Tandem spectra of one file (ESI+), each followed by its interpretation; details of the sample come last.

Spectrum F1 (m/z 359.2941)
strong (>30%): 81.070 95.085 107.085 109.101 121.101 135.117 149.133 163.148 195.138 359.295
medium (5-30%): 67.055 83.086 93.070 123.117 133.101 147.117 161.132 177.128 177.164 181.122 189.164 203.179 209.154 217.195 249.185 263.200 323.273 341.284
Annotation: Ion formula C24H39O2+; adduct and structure open. Class: Steroids and steroid derivatives. Eluted at 4.6 min.
Annotated peaks: m/z 359.295 C24H39O2+ precursor; m/z 341.284 C24H37O+ (loss of H2O); m/z 323.273 C24H35+ (loss of 2 H2O); m/z 263.200 C17H27O2+ (loss of C7H12); m/z 249.185 C16H25O2+; m/z 217.195 C16H25+; m/z 209.154 C13H21O2+; m/z 203.179 C15H23+; m/z 195.138 C12H19O2+; m/z 189.164 C14H21+; m/z 181.122 C11H17O2+; m/z 177.164 C13H21+; m/z 177.128 C12H17O+; m/z 163.148 C12H19+; m/z 161.132 C12H17+; m/z 149.133 C11H17+; m/z 147.117 C11H15+; m/z 135.117 C10H15+; m/z 133.101 C10H13+; m/z 123.117 C9H15+; m/z 121.101 C9H13+; m/z 109.101 C8H13+; m/z 107.085 C8H11+; m/z 95.085 C7H11+; m/z 93.070 C7H9+; m/z 83.086 C6H11+; m/z 81.070 C6H9+; m/z 67.055 C5H7+

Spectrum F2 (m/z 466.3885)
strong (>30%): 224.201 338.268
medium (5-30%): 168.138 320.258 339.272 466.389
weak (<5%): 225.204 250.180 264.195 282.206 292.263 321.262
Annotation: Ion formula probably C28H52NO4+. Eluted at 4.7 min.
Annotated peaks: m/z 466.389 C28H52NO4+ precursor; m/z 338.268 C20H36NO3+; m/z 320.258 C20H34NO2+; m/z 224.201 C14H26NO+; m/z 168.138 C10H18NO+

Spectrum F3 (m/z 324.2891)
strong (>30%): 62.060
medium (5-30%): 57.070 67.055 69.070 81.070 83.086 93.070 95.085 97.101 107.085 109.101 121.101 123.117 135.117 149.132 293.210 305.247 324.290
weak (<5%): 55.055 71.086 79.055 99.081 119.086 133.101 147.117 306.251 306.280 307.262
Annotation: [M+H]+ of NAE 18:2, C20H37NO2. Eluted at 4.8 min.
Annotated peaks: m/z 324.290 C20H38NO2+ precursor; m/z 307.262 C20H35O2+ (loss of NH3); m/z 149.132 C11H17+; m/z 147.117 C11H15+; m/z 135.117 C10H15+; m/z 133.101 C10H13+; m/z 123.117 C9H15+; m/z 121.101 C9H13+; m/z 109.101 C8H13+; m/z 107.085 C8H11+; m/z 97.101 C7H13+; m/z 95.085 C7H11+; m/z 93.070 C7H9+; m/z 83.086 C6H11+; m/z 81.070 C6H9+; m/z 79.055 C6H7+; m/z 69.070 C5H9+; m/z 67.055 C5H7+; m/z 62.060 C2H8NO+; m/z 57.070 C4H9+; m/z 55.055 C4H7+

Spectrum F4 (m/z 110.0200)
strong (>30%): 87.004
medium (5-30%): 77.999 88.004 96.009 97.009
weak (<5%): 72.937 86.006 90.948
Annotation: Unassigned. Eluted at 4.8 min.

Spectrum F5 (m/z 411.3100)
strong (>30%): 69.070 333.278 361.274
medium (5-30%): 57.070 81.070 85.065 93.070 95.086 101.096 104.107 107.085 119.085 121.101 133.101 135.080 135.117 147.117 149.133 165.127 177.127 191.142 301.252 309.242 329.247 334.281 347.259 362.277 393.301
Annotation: Ion formula C24H43O5+; adduct and structure open. Eluted at 4.9 min.
Annotated peaks: m/z 393.301 C24H41O4+ (loss of H2O); m/z 361.274 C23H37O3+ (loss of CH6O2); m/z 347.259 C22H35O3+ (loss of C2H8O2); m/z 333.278 C22H37O2+ (loss of C2H6O3); m/z 329.247 C22H33O2+ (loss of C2H10O3); m/z 309.242 C19H33O3+; m/z 301.252 C21H33O+; m/z 191.142 C13H19O+; m/z 177.127 C12H17O+; m/z 165.127 C11H17O+; m/z 149.133 C11H17+; m/z 147.117 C11H15+; m/z 135.117 C10H15+; m/z 135.080 C9H11O+; m/z 133.101 C10H13+; m/z 121.101 C9H13+; m/z 119.085 C9H11+; m/z 107.085 C8H11+; m/z 101.096 C6H13O+; m/z 95.086 C7H11+; m/z 93.070 C7H9+; m/z 85.065 C5H9O+; m/z 81.070 C6H9+; m/z 69.070 C5H9+; m/z 57.070 C4H9+

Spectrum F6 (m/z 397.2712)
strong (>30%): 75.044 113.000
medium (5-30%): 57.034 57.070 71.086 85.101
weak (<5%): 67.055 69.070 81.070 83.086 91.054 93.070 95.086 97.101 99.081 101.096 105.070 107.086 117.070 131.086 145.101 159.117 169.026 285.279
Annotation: C19H42O6P+; most likely C19H41O6P as [M+H]+. No structure assigned. Class: Glycerophospholipids. Eluted at 4.9 min.
Annotated peaks: m/z 169.026 C4H10O5P+; m/z 113.000 CH6O4P+; m/z 85.101 C6H13+; m/z 81.070 C6H9+; m/z 75.044 C3H7O2+; m/z 71.086 C5H11+; m/z 69.070 C5H9+; m/z 57.070 C4H9+; m/z 57.034 C3H5O+
Candidates for C19H41O6P [M+H]+, with the chance of each: CCCCCCCCCCCCCCCOCC(O)COP(=O)(O)OC (in silico) (0.13); not listed (0.87)

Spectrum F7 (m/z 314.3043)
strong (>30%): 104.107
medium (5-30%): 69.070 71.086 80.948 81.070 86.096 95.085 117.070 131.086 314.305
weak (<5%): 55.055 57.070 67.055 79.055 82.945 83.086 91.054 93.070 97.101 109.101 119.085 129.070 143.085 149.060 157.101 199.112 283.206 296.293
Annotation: C19H40NO2+; most likely C19H39NO2 as [M+H]+. No structure assigned. Eluted at 5.0 min.
Annotated peaks: m/z 314.305 C19H40NO2+ precursor; m/z 104.107 C5H14NO+; m/z 95.085 C7H11+; m/z 86.096 C5H12N+; m/z 83.086 C6H11+; m/z 81.070 C6H9+; m/z 71.086 C5H11+; m/z 69.070 C5H9+; m/z 57.070 C4H9+
Candidates for C19H39NO2 [M+H]+, with the chance of each: N-[(2R)-1-hydroxy-3-methylbutan-2-yl]tetradecanamide, CCCCCCCCCCCCCC(=O)NC(CO)C(C)C (0.16); not listed (0.84)

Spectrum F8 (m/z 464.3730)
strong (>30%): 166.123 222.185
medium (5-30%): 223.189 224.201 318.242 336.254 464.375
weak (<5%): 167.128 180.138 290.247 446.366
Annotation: Ion formula probably C28H50NO4+. Eluted at 5.0 min.
Annotated peaks: m/z 464.375 C28H50NO4+ precursor; m/z 336.254 C20H34NO3+; m/z 318.242 C20H32NO2+; m/z 290.247 C19H32NO+; m/z 224.201 C14H26NO+; m/z 222.185 C14H24NO+; m/z 180.138 C11H18NO+; m/z 166.123 C10H16NO+

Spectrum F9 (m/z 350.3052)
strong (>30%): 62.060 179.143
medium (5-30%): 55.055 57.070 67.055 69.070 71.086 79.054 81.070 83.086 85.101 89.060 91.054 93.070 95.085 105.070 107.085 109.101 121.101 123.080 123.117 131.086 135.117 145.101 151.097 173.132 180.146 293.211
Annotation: Fragments are those of a N-acylethanolamine. Mass fits NAE 20:3, C22H39NO2, as [M+H]+. Double-bond position and branching are not determined. Eluted at 5.0 min.
Annotated peaks: m/z 179.143 C12H19O+; m/z 173.132 C13H17+; m/z 145.101 C11H13+; m/z 135.117 C10H15+; m/z 131.086 C10H11+; m/z 123.117 C9H15+; m/z 123.080 C8H11O+; m/z 121.101 C9H13+; m/z 109.101 C8H13+; m/z 107.085 C8H11+; m/z 105.070 C8H9+; m/z 95.085 C7H11+; m/z 93.070 C7H9+; m/z 91.054 C7H7+; m/z 85.101 C6H13+; m/z 83.086 C6H11+; m/z 81.070 C6H9+; m/z 79.054 C6H7+; m/z 71.086 C5H11+; m/z 69.070 C5H9+; m/z 67.055 C5H7+; m/z 62.060 C2H8NO+; m/z 57.070 C4H9+; m/z 55.055 C4H7+

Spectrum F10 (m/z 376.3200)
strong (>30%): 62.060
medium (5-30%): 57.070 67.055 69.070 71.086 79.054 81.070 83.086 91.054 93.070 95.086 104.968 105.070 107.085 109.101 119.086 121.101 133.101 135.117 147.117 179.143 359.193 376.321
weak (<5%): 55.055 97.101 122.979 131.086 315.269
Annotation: Lipid: NAE 22:4 (C24H41NO2, [M+H]+). Double-bond position and branching are not determined. Eluted at 5.2 min.
Annotated peaks: m/z 376.321 C24H42NO2+ precursor; m/z 179.143 C12H19O+; m/z 147.117 C11H15+; m/z 135.117 C10H15+; m/z 133.101 C10H13+; m/z 121.101 C9H13+; m/z 119.086 C9H11+; m/z 109.101 C8H13+; m/z 107.085 C8H11+; m/z 105.070 C8H9+; m/z 97.101 C7H13+; m/z 95.086 C7H11+; m/z 93.070 C7H9+; m/z 91.054 C7H7+; m/z 83.086 C6H11+; m/z 81.070 C6H9+; m/z 79.054 C6H7+; m/z 71.086 C5H11+; m/z 69.070 C5H9+; m/z 67.055 C5H7+; m/z 62.060 C2H8NO+; m/z 57.070 C4H9+; m/z 55.055 C4H7+

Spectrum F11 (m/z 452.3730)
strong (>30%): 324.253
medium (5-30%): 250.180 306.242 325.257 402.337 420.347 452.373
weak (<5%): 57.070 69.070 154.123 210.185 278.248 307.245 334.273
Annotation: Ion formula C27H50NO4+; adduct and structure open. Eluted at 5.2 min.
Annotated peaks: m/z 452.373 C27H50NO4+ precursor; m/z 420.347 C26H46NO3+ (loss of CH4O); m/z 402.337 C26H44NO2+ (loss of CH6O2); m/z 324.253 C19H34NO3+; m/z 306.242 C19H32NO2+; m/z 250.180 C15H24NO2+

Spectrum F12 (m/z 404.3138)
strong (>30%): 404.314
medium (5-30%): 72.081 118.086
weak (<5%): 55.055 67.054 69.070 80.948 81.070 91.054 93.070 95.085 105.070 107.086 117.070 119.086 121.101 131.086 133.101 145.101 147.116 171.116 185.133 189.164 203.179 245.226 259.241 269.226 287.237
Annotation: C25H42NO3+; most likely C25H41NO3 as [M+H]+. No structure assigned. Class: Carboxylic acids and derivatives. Eluted at 5.2 min.
Annotated peaks: m/z 404.314 C25H42NO3+ precursor; m/z 287.237 C20H31O+; m/z 269.226 C20H29+; m/z 245.226 C18H29+; m/z 203.179 C15H23+; m/z 147.116 C11H15+; m/z 133.101 C10H13+; m/z 131.086 C10H11+; m/z 121.101 C9H13+; m/z 119.086 C9H11+; m/z 118.086 C5H12NO2+; m/z 105.070 C8H9+; m/z 95.085 C7H11+; m/z 93.070 C7H9+; m/z 91.054 C7H7+; m/z 81.070 C6H9+; m/z 72.081 C4H10N+; m/z 55.055 C4H7+

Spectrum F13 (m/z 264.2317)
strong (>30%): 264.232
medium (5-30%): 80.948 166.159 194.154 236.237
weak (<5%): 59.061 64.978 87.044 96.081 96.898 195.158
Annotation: Ion formula C17H30NO+; adduct and structure open. Eluted at 5.4 min.
Annotated peaks: m/z 264.232 C17H30NO+ precursor; m/z 236.237 C16H30N+ (loss of CO); m/z 194.154 C12H20NO+ (loss of C5H10); m/z 166.159 C11H20N+ (loss of C6H10O); m/z 96.081 C6H10N+

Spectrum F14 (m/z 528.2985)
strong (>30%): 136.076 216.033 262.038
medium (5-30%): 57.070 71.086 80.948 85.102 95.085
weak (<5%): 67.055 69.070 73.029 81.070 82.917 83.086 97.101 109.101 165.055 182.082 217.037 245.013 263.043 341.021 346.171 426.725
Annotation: Ion formula C27H46NO7S+; adduct and structure open. Class: Carboxylic acids and derivatives. Eluted at 5.6 min.
Annotated peaks: m/z 262.038 C9H12NO6S+; m/z 216.033 C8H10NO4S+; m/z 136.076 C8H10NO+; m/z 95.085 C7H11+; m/z 85.102 C6H13+; m/z 71.086 C5H11+; m/z 57.070 C4H9+

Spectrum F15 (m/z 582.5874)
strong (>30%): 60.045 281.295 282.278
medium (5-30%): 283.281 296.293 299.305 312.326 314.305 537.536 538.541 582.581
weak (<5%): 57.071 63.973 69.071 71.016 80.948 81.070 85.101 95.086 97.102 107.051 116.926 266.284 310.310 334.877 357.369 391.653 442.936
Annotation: Unassigned. Eluted at 5.6 min.

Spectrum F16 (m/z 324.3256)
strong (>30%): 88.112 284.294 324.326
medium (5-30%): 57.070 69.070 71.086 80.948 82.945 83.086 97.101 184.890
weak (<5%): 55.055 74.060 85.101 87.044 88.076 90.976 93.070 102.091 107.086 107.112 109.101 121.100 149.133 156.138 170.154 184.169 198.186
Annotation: Ion formula C21H42NO+; adduct and structure open. Eluted at 5.7 min.
Annotated peaks: m/z 324.326 C21H42NO+ precursor; m/z 284.294 C18H38NO+ (loss of C3H4); m/z 170.154 C10H20NO+; m/z 97.101 C7H13+; m/z 88.112 C5H14N+; m/z 83.086 C6H11+; m/z 71.086 C5H11+; m/z 69.070 C5H9+; m/z 57.070 C4H9+

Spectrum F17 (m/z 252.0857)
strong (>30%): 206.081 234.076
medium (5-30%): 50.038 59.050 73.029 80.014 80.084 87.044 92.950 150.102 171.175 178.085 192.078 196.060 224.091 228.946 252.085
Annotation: C12H14NO5+; most likely C12H13NO5 as [M+H]+. No structure assigned. Eluted at 6.4 min.
Annotated peaks: m/z 252.085 C12H14NO5+ precursor; m/z 234.076 C12H12NO4+ (loss of H2O); m/z 224.091 C11H14NO4+ (loss of CO); m/z 206.081 C11H12NO3+ (loss of CH2O2); m/z 196.060 C9H10NO4+ (loss of C3H4O); m/z 192.078 C11H12O3+•; m/z 178.085 C10H12NO2+ (loss of C2H2O3); m/z 87.044 C4H7O2+; m/z 80.014 C4H2NO+; m/z 73.029 C3H5O2+; m/z 59.050 C3H7O+

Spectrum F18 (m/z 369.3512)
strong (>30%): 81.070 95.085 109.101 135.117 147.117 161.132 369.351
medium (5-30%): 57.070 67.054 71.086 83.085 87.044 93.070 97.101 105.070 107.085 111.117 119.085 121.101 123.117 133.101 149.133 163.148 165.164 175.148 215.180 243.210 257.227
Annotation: Ion formula C27H45+; adduct and structure open. Class: Steroids and steroid derivatives. Eluted at 6.5 min.
Annotated peaks: m/z 369.351 C27H45+ precursor; m/z 257.227 C19H29+; m/z 243.210 C18H27+; m/z 215.180 C16H23+; m/z 175.148 C13H19+; m/z 165.164 C12H21+; m/z 163.148 C12H19+; m/z 161.132 C12H17+; m/z 149.133 C11H17+; m/z 147.117 C11H15+; m/z 135.117 C10H15+; m/z 133.101 C10H13+; m/z 123.117 C9H15+; m/z 121.101 C9H13+; m/z 119.085 C9H11+; m/z 111.117 C8H15+; m/z 109.101 C8H13+; m/z 107.085 C8H11+; m/z 105.070 C8H9+; m/z 97.101 C7H13+; m/z 95.085 C7H11+; m/z 93.070 C7H9+; m/z 83.085 C6H11+; m/z 81.070 C6H9+; m/z 71.086 C5H11+; m/z 67.054 C5H7+; m/z 57.070 C4H9+

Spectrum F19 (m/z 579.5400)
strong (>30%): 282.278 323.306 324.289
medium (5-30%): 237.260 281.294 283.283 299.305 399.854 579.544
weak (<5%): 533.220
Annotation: Unknown. Eluted at 6.6 min.

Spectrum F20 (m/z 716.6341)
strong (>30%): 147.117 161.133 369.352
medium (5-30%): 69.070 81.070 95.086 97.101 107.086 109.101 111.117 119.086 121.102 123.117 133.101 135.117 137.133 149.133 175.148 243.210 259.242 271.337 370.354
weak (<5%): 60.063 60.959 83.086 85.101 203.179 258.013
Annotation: [M+NH4]+ of CE 22:5, C49H78O2 (rule-based lipid annotation). The chain is known only by its carbons and double bonds. Eluted at 6.7 min.
Annotated peaks: m/z 369.352 C27H45+; m/z 259.242 C19H31+; m/z 243.210 C18H27+; m/z 203.179 C15H23+; m/z 175.148 C13H19+; m/z 161.133 C12H17+; m/z 149.133 C11H17+; m/z 147.117 C11H15+; m/z 137.133 C10H17+; m/z 135.117 C10H15+; m/z 133.101 C10H13+; m/z 123.117 C9H15+; m/z 121.102 C9H13+; m/z 119.086 C9H11+; m/z 111.117 C8H15+; m/z 109.101 C8H13+; m/z 107.086 C8H11+; m/z 97.101 C7H13+; m/z 95.086 C7H11+; m/z 85.101 C6H13+; m/z 83.086 C6H11+; m/z 81.070 C6H9+; m/z 69.070 C5H9+

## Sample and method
Source given for the study: environmental samples
Mass spectrometer: Q Exactive
Preparation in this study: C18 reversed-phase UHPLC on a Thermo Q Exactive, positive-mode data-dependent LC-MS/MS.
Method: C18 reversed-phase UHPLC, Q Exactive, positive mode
Title: EMP 500 Metabolomics
